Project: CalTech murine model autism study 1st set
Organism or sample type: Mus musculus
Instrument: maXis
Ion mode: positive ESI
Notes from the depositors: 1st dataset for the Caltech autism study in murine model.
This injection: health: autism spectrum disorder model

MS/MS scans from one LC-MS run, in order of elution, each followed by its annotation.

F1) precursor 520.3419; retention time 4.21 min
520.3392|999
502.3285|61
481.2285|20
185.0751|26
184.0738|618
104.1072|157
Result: LPC 18:2, C26H50NO7P, [M+H]+; lysophosphatidylcholine by its class-specific fragments.

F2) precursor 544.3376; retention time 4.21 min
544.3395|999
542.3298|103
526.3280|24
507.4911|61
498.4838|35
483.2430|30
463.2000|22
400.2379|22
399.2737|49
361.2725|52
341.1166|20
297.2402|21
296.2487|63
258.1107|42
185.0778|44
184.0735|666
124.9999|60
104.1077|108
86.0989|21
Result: Level 3: LPC 20:4 | C28H50NO7P | [M+H]+. Double-bond position and branching are not determined.

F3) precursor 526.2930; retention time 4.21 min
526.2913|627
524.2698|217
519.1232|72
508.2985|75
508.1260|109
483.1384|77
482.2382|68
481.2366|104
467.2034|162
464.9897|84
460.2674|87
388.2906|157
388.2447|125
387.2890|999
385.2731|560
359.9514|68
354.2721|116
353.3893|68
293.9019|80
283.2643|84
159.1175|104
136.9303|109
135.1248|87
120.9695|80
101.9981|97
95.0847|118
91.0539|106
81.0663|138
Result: Level 3: LPE 22:6 | C27H44NO7P | [M+H]+.

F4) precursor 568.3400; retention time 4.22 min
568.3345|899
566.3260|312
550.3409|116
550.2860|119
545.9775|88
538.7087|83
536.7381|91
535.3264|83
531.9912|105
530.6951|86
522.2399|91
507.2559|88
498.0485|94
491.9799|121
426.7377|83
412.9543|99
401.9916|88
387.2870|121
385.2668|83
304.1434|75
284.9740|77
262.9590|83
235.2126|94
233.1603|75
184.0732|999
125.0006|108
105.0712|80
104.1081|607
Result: LPC 22:6, C30H50NO7P, [M+H]+; lysophosphatidylcholine by its class-specific fragments.

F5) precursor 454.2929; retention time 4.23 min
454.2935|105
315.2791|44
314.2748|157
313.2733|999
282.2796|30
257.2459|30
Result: Fragments are those of a lysophosphatidylethanolamine. Mass fits LPE 16:0, C21H44NO7P, as [M+H]+.

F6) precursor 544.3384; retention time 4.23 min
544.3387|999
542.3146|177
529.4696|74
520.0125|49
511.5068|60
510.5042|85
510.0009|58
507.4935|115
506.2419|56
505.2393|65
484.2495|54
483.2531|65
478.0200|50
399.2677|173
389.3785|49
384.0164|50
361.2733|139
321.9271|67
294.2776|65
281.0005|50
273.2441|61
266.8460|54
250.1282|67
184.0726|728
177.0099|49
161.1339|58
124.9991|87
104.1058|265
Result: LPC 20:4, C28H50NO7P, [M+H]+; lysophosphatidylcholine by its class-specific fragments.

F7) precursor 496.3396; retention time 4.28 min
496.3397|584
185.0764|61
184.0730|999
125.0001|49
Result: Main product ions: 184.0730 C5H15NO4P+, 125.0001 C2H6O4P+. Ion formula C24H51NO7P+; adduct and structure open. Class: Glycerophospholipids. (p = 0.99)

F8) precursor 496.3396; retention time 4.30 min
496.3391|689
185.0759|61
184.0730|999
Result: Ion formula C24H51NO7P+; adduct and structure open. (p = 0.99)

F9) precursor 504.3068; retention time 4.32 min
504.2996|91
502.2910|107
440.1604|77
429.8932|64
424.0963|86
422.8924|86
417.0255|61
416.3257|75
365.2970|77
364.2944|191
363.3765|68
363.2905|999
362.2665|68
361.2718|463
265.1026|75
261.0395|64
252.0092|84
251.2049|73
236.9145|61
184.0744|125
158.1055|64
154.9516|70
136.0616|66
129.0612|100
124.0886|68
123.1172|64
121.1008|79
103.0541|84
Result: Best ion formula, uncertain: C25H47NO7P+. Class: Glycerophospholipids. (p = 0.83)

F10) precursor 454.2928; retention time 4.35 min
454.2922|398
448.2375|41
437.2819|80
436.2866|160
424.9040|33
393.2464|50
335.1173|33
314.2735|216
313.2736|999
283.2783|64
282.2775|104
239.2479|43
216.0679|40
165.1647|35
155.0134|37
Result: Peaks explained: 313.2736 C19H37O3+, 282.2775 C18H36NO+. Fragments are those of a lysophosphatidylethanolamine. Mass fits LPE 16:0, C21H44NO7P, as [M+H]+.

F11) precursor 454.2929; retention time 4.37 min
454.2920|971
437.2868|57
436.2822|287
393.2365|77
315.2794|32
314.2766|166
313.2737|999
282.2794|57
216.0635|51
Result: LPE 16:0, C21H44NO7P, [M+H]+; lysophosphatidylethanolamine by its class-specific fragments.

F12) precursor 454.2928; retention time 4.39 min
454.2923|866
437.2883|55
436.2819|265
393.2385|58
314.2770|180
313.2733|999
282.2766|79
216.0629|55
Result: Fragments are those of a lysophosphatidylethanolamine. Mass fits LPE 16:0, C21H44NO7P, as [M+H]+.
